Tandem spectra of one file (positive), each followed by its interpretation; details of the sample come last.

MsmsSpectrum(spectrum="S1", parent_mz=304.1390, precursor_charge="1+", collision_energy=27.5, ms2=[(79.055, 4.6, "C6H7+"), (85.029, 3.4), (107.049, 100.0, "C7H7O+")])
Annotation: Ion formula C13H22NO7+; adduct and structure open. Likely class: Organooxygen compounds.

MsmsSpectrum(spectrum="S2", parent_mz=304.1392, precursor_charge="1+", collision_energy=27.5, ms2=[(79.055, 4.9, "C6H7+"), (107.050, 100.0, "C7H7O+"), (127.039, 3.6)])
Annotation: Likely formula C13H18O7 ([M+NH4]+, ion C13H22NO7+).
Candidates for C13H18O7 [M+NH4]+, with the chance of each: Salicin, OCc1ccccc1OC1OC(CO)C(O)C(O)C1O (25%); 2-hydroxybenzyl beta-d-glucopyranoside, OCC1OC(OCc2ccccc2O)C(O)C(O)C1O (3%); OCc1ccccc1OC1C(CO)OC(O)C(O)C1O (3%); not listed (69%)

MsmsSpectrum(spectrum="S3", parent_mz=305.0657, precursor_charge="1+", collision_energy=27.5, ms2=[(68.998, 4.0, "C3HO2+"), (121.029, 9.2, "C7H5O2+"), (123.044, 22.5, "C7H7O2+"), (127.039, 5.6, "C6H7O3+"), (139.039, 5.0, "C7H7O3+"), (149.023, 73.9, "C8H5O3+"), (151.039, 3.1, "C8H7O3+"), (153.018, 18.2, "C7H5O4+"), (157.065, 4.6, "C11H9O+"), (175.039, 3.5, "C10H7O3+"), (185.060, 9.5, "C12H9O2+"), (203.034, 10.6, "C11H7O4+"), (213.055, 12.6, "C13H9O3+"), (231.065, 65.3, "C13H11O4+"), (232.069, 3.6), (241.049, 10.2, "C14H9O4+"), (259.060, 100.0, "C14H11O5+"), (260.064, 3.9), (269.044, 3.7), (287.055, 39.3, "C15H11O6+")])
Annotation: Level 2: Taxifolin | C15H12O7 | [M+H]+ | O=C1c2c(O)cc(O)cc2OC(c2ccc(O)c(O)c2)C1O Ambiguous: 2-(3,4-dihydroxyphenyl)-3,5,7-trihydroxy-2,3-dihydrochromen-4-one (O=C1C(O)c2c(O)cc(O)cc2OC1c1ccc(O)c(O)c1) fits too.

MsmsSpectrum(spectrum="S4", parent_mz=305.1498, precursor_charge="1+", collision_energy=27.5, ms2=[(67.055, 7.5, "C5H7+"), (91.055, 5.3, "C7H7+"), (93.070, 4.6, "C7H9+"), (95.086, 5.1, "C7H11+"), (109.102, 8.8, "C8H13+"), (119.086, 4.3, "C9H11+"), (122.060, 3.4), (124.076, 9.0, "C7H10NO+"), (136.076, 100.0, "C8H10NO+"), (137.096, 4.3, "C9H13O+"), (152.071, 18.0, "C8H10NO2+"), (164.071, 76.0, "C9H10NO2+"), (170.081, 5.0, "C8H12NO3+"), (173.117, 10.0, "C9H17O3+"), (182.081, 18.9, "C9H12NO3+"), (287.139, 6.2, "C16H19N2O3+")])
Annotation: Ion formula C16H21N2O4+; adduct and structure open. Likely class: Pyridines and derivatives.

MsmsSpectrum(spectrum="S5", parent_mz=305.2110, precursor_charge="1+", collision_energy=27.5, ms2=[(55.055, 46.4, "C4H7+"), (67.055, 49.2, "C5H7+"), (69.071, 26.6, "C5H9+"), (79.055, 62.0, "C6H7+"), (81.071, 83.4, "C6H9+"), (83.086, 17.7, "C6H11+"), (91.055, 81.9, "C7H7+"), (93.070, 76.6, "C7H9+"), (95.050, 13.6, "C6H7O+"), (95.086, 57.2, "C7H11+"), (97.102, 14.0, "C7H13+"), (105.070, 67.0, "C8H9+"), (107.086, 44.6, "C8H11+"), (109.065, 15.3, "C7H9O+"), (117.070, 40.1, "C9H9+"), (119.086, 48.3, "C9H11+"), (121.065, 12.6, "C8H9O+"), (121.101, 34.2, "C9H13+"), (129.070, 24.3, "C10H9+"), (130.078, 14.8, "C10H10+•"), (131.086, 85.8, "C10H11+"), (133.102, 29.4, "C10H13+"), (135.117, 13.7, "C10H15+"), (137.060, 38.8, "C8H9O2+"), (143.086, 69.9, "C11H11+"), (145.101, 100.0, "C11H13+"), (147.117, 13.7, "C11H15+"), (157.101, 18.2, "C12H13+"), (159.116, 23.5, "C12H15+"), (161.096, 16.1, "C11H13O+"), (171.117, 18.7, "C13H15+"), (195.117, 13.9), (237.164, 20.9, "C18H21+"), (255.174, 15.4, "C18H23O+"), (273.185, 41.5, "C18H25O2+"), (305.210, 27.1, "C19H29O3+ (precursor)")])
Annotation: Ion formula C19H29O3+; adduct and structure open.

MsmsSpectrum(spectrum="S6", parent_mz=305.2112, precursor_charge="1+", collision_energy=27.5, ms2=[(55.019, 15.7, "C3H3O+"), (55.055, 16.5, "C4H7+"), (57.071, 9.3, "C4H9+"), (67.055, 16.9, "C5H7+"), (69.071, 47.1, "C5H9+"), (79.055, 14.7, "C6H7+"), (81.071, 17.8, "C6H9+"), (91.055, 30.7, "C7H7+"), (93.070, 12.1, "C7H9+"), (95.050, 15.4, "C6H7O+"), (95.086, 12.1, "C7H11+"), (105.070, 17.5, "C8H9+"), (117.070, 9.7, "C9H9+"), (119.086, 11.8, "C9H11+"), (129.070, 17.6, "C10H9+"), (131.086, 14.6, "C10H11+"), (133.065, 12.3, "C9H9O+"), (137.060, 13.2, "C8H9O2+"), (139.039, 17.9, "C7H7O3+"), (143.086, 14.7, "C11H11+"), (147.080, 21.7, "C10H11O+"), (157.101, 13.4, "C12H13+"), (161.060, 14.7, "C10H9O2+"), (161.096, 12.2, "C11H13O+"), (163.075, 9.3, "C10H11O2+"), (175.076, 11.6, "C11H11O2+"), (179.070, 16.8, "C10H11O3+"), (189.091, 15.0, "C12H13O2+"), (193.086, 19.1, "C11H13O3+"), (203.107, 12.8, "C13H15O2+"), (227.179, 10.7, "C17H23+"), (245.190, 27.7, "C17H25O+"), (255.175, 9.5, "C18H23O+"), (273.185, 74.7, "C18H25O2+"), (287.201, 23.3, "C19H27O2+"), (305.211, 100.0, "C19H29O3+ (precursor)")])
Annotation: Ion formula C19H29O3+; adduct and structure open.

MsmsSpectrum(spectrum="S7", parent_mz=306.1008, precursor_charge="1+", collision_energy=27.5, ms2=[(69.034, 5.9, "C4H5O+"), (85.029, 13.6, "C4H5O2+"), (97.029, 3.1), (99.027, 3.6), (126.037, 25.7, "C6H8NS+"), (139.039, 6.0, "C7H7O3+"), (144.048, 100.0, "C6H10NOS+"), (145.051, 3.4), (306.100, 15.4, "C12H20NO6S+ (precursor)")])
Annotation: Likely formula C12H19NO6S ([M+H]+, ion C12H20NO6S+).
Candidates for C12H19NO6S [M+H]+, with the chance of each: Cc1ncsc1CCOC1OC(CO)C(O)C(O)C1O (in silico) (21%); Cc1csc(CCOC2OC(CO)C(O)C(O)C2O)n1 (3%); not listed (76%)

MsmsSpectrum(spectrum="S8", parent_mz=306.1185, precursor_charge="1+", collision_energy=27.5, ms2=[(55.019, 3.9), (55.055, 7.6), (61.029, 5.6, "C2H5O2+"), (67.055, 13.8, "C5H7+"), (79.055, 17.4, "C6H7+"), (81.071, 3.9), (83.086, 6.5, "C6H11+"), (91.055, 12.2, "C7H7+"), (93.070, 67.2, "C7H9+"), (95.050, 13.2, "C6H7O+"), (95.086, 8.6, "C7H11+"), (97.065, 15.8, "C6H9O+"), (107.050, 6.1, "C7H7O+"), (109.065, 3.1), (111.081, 19.8, "C7H11O+"), (121.065, 45.6, "C8H9O+"), (125.060, 4.7, "C7H9O2+"), (128.043, 3.1), (139.039, 14.8, "C7H7O3+"), (139.075, 100.0, "C8H11O2+"), (141.055, 3.2), (149.060, 46.4, "C9H9O2+"), (151.039, 3.5), (157.086, 43.5, "C8H13O3+"), (167.070, 50.6, "C9H11O3+"), (185.081, 44.1, "C9H13O4+"), (203.092, 7.3, "C9H15O5+"), (229.072, 5.2, "C10H13O6+"), (253.071, 35.0, "C12H13O6+"), (265.008, 5.4), (271.081, 17.0, "C12H15O7+")])
Annotation: Best ion formula, uncertain: C12H20NO8+.

MsmsSpectrum(spectrum="S9", parent_mz=306.1187, precursor_charge="1+", collision_energy=27.5, ms2=[(79.055, 11.0, "C6H7+"), (81.071, 7.0, "C6H9+"), (84.081, 9.2, "C5H10N+"), (85.029, 14.4, "C4H5O2+"), (90.948, 7.8), (91.055, 12.3, "C7H7+"), (105.070, 22.3, "C8H9+"), (107.086, 7.7, "C8H11+"), (109.065, 15.3, "C7H9O+"), (117.070, 10.2, "C9H9+"), (123.081, 11.2, "C8H11O+"), (133.065, 32.1, "C9H9O+"), (135.081, 22.1, "C9H11O+"), (139.039, 100.0, "C7H7O3+"), (144.048, 9.4), (144.102, 13.9, "C7H14NO2+"), (149.961, 7.6), (151.039, 7.3, "C8H7O3+"), (151.076, 13.2, "C9H11O2+"), (151.112, 10.3, "C10H15O+"), (161.060, 29.7, "C10H9O2+"), (163.039, 11.1, "C9H7O3+"), (163.075, 23.5, "C10H11O2+"), (165.055, 17.6, "C9H9O3+"), (177.033, 9.2), (179.070, 43.9, "C10H11O3+"), (181.049, 8.4, "C9H9O4+"), (189.055, 16.5, "C11H9O3+"), (207.065, 20.4, "C11H11O4+"), (209.081, 13.0, "C11H13O4+"), (225.076, 37.3, "C11H13O5+"), (235.060, 12.3, "C12H11O5+"), (242.159, 7.1), (243.086, 8.7, "C11H15O6+"), (253.071, 38.0, "C12H13O6+"), (271.081, 36.3, "C12H15O7+")])
Annotation: Ion formula C12H20NO8+; adduct and structure open.

MsmsSpectrum(spectrum="S10", parent_mz=306.1635, precursor_charge="1+", collision_energy=27.5, ms2=[(57.071, 100.0, "C4H9+ (*C(C)(C)C)"), (59.991, 11.7, "CH2NS+"), (86.061, 14.0, "C4H8NO+"), (89.061, 7.9), (106.066, 65.8, "C7H8N+"), (116.053, 48.3, "C5H10NS+"), (137.060, 7.6), (145.043, 12.1, "C5H9N2OS+"), (201.106, 74.9, "C9H17N2OS+"), (208.054, 5.3, "C9H10N3OS+"), (250.102, 3.9, "C12H16N3OS+ (*N=C1SCN(c2ccccc2)C(=O)N1C(C)C)"), (261.029, 3.6), (306.163, 8.3, "C16H24N3OS+ (precursor)")])
Annotation: C16H23N3OS, seen as [M+H]+. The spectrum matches buprofezin, CC(C)N1C(=O)N(c2ccccc2)CSC1=NC(C)(C)C (MSI level 2).

MsmsSpectrum(spectrum="S11", parent_mz=306.1700, precursor_charge="1+", collision_energy=27.5, ms2=[(85.029, 35.3, "C4H5O2+"), (118.065, 16.4, "C8H8N+"), (132.081, 3.0), (146.096, 4.5, "C10H12N+"), (176.143, 75.1, "C12H18N+"), (177.147, 2.6), (306.170, 100.0, "C17H24NO4+ (precursor)")])
Annotation: Ion formula C17H24NO4+; adduct and structure open.

MsmsSpectrum(spectrum="S12", parent_mz=306.1701, precursor_charge="1+", collision_energy=27.5, ms2=[(85.029, 39.0, "C4H5O2+"), (118.065, 13.2, "C8H8N+"), (132.081, 4.2, "C9H10N+"), (146.096, 4.6, "C10H12N+"), (176.143, 84.4, "C12H18N+"), (177.147, 3.1), (306.170, 100.0, "C17H24NO4+ (precursor)")])
Annotation: Ion formula C17H24NO4+; adduct and structure open.

MsmsSpectrum(spectrum="S13", parent_mz=307.0812, precursor_charge="1+", collision_energy=27.5, ms2=[(139.039, 100.0, "C7H7O3+"), (151.039, 4.8, "C8H7O3+"), (163.039, 9.0, "C9H7O3+"), (181.049, 7.1, "C9H9O4+ (*C1Oc2cc(O)cc(O)c2CC1O)")])
Annotation: [M+H]+, C15H14O7, c1c(C2Oc3cc(O)cc(O)c3CC2O)cc(O)c(O)c1O, Epigallocatechin [level 2] No standard was run, so an isomer is possible.

MsmsSpectrum(spectrum="S14", parent_mz=307.0814, precursor_charge="1+", collision_energy=27.5, ms2=[(135.044, 3.4, "C8H7O2+"), (139.039, 100.0, "C7H7O3+"), (151.039, 4.0, "C8H7O3+"), (163.039, 8.9, "C9H7O3+"), (181.050, 5.0, "C9H9O4+ (*C1Oc2cc(O)cc(O)c2CC1O)"), (265.008, 3.1)])
Annotation: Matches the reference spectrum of Epigallocatechin. Formula C15H14O7, ion [M+H]+, structure Oc1cc(O)c2c(c1)OC(c1cc(O)c(O)c(O)c1)C(O)C2.

MsmsSpectrum(spectrum="S15", parent_mz=307.0927, precursor_charge="1+", collision_energy=27.5, ms2=[(95.050, 7.5, "C6H7O+"), (111.044, 10.8, "C6H7O2+"), (113.024, 4.4, "C5H5O3+"), (130.065, 88.6, "C9H8N+"), (131.069, 3.1), (132.045, 21.0, "C8H6NO+"), (146.060, 5.0, "C9H8NO+"), (157.076, 76.4, "C10H9N2+"), (158.060, 100.0, "C10H8NO+"), (159.064, 3.5), (173.071, 4.6, "C10H9N2O+"), (175.087, 47.4, "C10H11N2O+"), (201.066, 4.7, "C11H9N2O2+"), (203.081, 5.6, "C11H11N2O2+"), (209.081, 9.6, "C11H13O4+"), (221.092, 4.0, "C11H13N2O3+"), (243.076, 11.1, "C13H11N2O3+"), (247.071, 3.1), (255.086, 18.8), (261.087, 44.4, "C13H13N2O4+"), (289.082, 13.7, "C14H13N2O5+"), (307.091, 6.1, "C14H15N2O6+ (precursor)")])
Annotation: Likely formula C14H14N2O6 ([M+H]+, ion C14H15N2O6+).

MsmsSpectrum(spectrum="S16", parent_mz=307.2267, precursor_charge="1+", collision_energy=27.5, ms2=[(55.055, 20.1, "C4H7+"), (67.055, 72.2, "C5H7+"), (69.071, 15.2, "C5H9+"), (79.055, 38.4, "C6H7+"), (81.034, 5.9, "C5H5O+"), (81.071, 53.7, "C6H9+"), (83.086, 7.9, "C6H11+"), (91.055, 46.6, "C7H7+"), (93.070, 31.3, "C7H9+"), (95.050, 9.8, "C6H7O+"), (95.086, 42.2, "C7H11+"), (105.070, 52.0, "C8H9+"), (107.086, 24.5, "C8H11+"), (109.101, 30.9, "C8H13+"), (117.070, 15.4, "C9H9+"), (119.086, 44.1, "C9H11+"), (121.101, 15.0, "C9H13+"), (123.081, 7.2, "C8H11O+"), (123.117, 7.0, "C9H15+"), (125.096, 5.8, "C8H13O+"), (131.086, 22.4, "C10H11+"), (133.101, 42.3, "C10H13+"), (137.096, 18.3, "C9H13O+"), (145.101, 13.9, "C11H13+"), (147.117, 25.9, "C11H15+"), (149.096, 13.1, "C10H13O+"), (159.117, 14.7, "C12H15+"), (161.132, 10.4, "C12H17+"), (173.132, 12.0, "C13H17+"), (229.195, 6.1, "C17H25+"), (247.206, 7.5, "C17H27O+"), (257.190, 9.1, "C18H25O+"), (275.200, 100.0, "C18H27O2+"), (276.204, 5.9), (289.216, 6.4, "C19H29O2+"), (307.226, 7.3, "C19H31O3+ (precursor)")])
Annotation: Ion formula C19H31O3+; adduct and structure open.
Candidates for C19H30O3 [M+H]+, with the chance of each: CCC=CCC1C(=O)C=CC1CCCCCCCC(=O)OC (10%); not listed (90%)

MsmsSpectrum(spectrum="S17", parent_mz=307.2269, precursor_charge="1+", collision_energy=27.5, ms2=[(53.039, 21.0, "C4H5+"), (55.019, 41.3, "C3H3O+"), (55.055, 22.1, "C4H7+"), (67.055, 58.5, "C5H7+"), (69.071, 49.6, "C5H9+"), (79.055, 44.3, "C6H7+"), (81.034, 42.2, "C5H5O+"), (81.071, 100.0, "C6H9+"), (83.050, 12.5, "C5H7O+"), (83.086, 11.5, "C6H11+"), (91.055, 50.1, "C7H7+"), (93.070, 56.1, "C7H9+"), (95.050, 17.7, "C6H7O+"), (95.086, 49.5, "C7H11+"), (97.065, 73.6, "C6H9O+"), (105.070, 74.4, "C8H9+"), (107.049, 28.5, "C7H7O+"), (107.086, 17.7, "C8H11+"), (109.101, 13.0, "C8H13+"), (117.070, 20.4, "C9H9+"), (119.086, 39.9, "C9H11+"), (121.101, 10.9, "C9H13+"), (123.081, 11.8, "C8H11O+"), (131.086, 25.1, "C10H11+"), (133.101, 43.4, "C10H13+"), (135.117, 15.4, "C10H15+"), (145.101, 19.2, "C11H13+"), (147.116, 18.4, "C11H15+"), (149.096, 15.7, "C10H13O+"), (159.117, 22.7, "C12H15+"), (177.128, 17.2, "C12H17O+"), (179.143, 12.6, "C12H19O+"), (219.174, 10.5, "C15H23O+"), (257.191, 10.7, "C18H25O+"), (275.201, 96.2, "C18H27O2+"), (307.230, 19.7, "C19H31O3+ (precursor)")])
Annotation: Ion formula C19H31O3+; adduct and structure open.
Candidates for C19H30O3 [M+H]+, with the chance of each: CCC=CCC1C(=O)C=CC1CCCCCCCC(=O)OC (10%); not listed (90%)

MsmsSpectrum(spectrum="S18", parent_mz=307.2633, precursor_charge="1+", collision_energy=27.5, ms2=[(57.071, 38.1, "C4H9+"), (69.071, 1.5), (71.086, 23.5, "C5H11+"), (79.055, 1.5), (85.102, 12.2, "C6H13+"), (107.050, 3.7, "C7H7O+"), (111.045, 2.2, "C6H7O2+"), (125.060, 28.5, "C7H9O2+"), (139.039, 10.8), (307.263, 100.0, "C20H35O2+ (precursor)")])
Annotation: Likely formula C20H34O2 ([M+H]+, ion C20H35O2+).
Candidates for C20H34O2 [M+H]+, with the chance of each: 2-methoxy-4-(11-methyldodecyl)phenol, COc1cc(CCCCCCCCCCC(C)C)ccc1O (11%); 3-methoxy-5-tridecylphenol, CCCCCCCCCCCCCc1cc(O)cc(OC)c1 (8%); CCCCCCCCCCCCCc1ccc(O)c(OC)c1 (in silico) (4%); 4-methoxy-2-tridecylphenol, CCCCCCCCCCCCCc1cc(OC)ccc1O (3%); not listed (74%)

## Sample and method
Species named by the depositors: Ardisia japonica
Instrument: Q Exactive
Title: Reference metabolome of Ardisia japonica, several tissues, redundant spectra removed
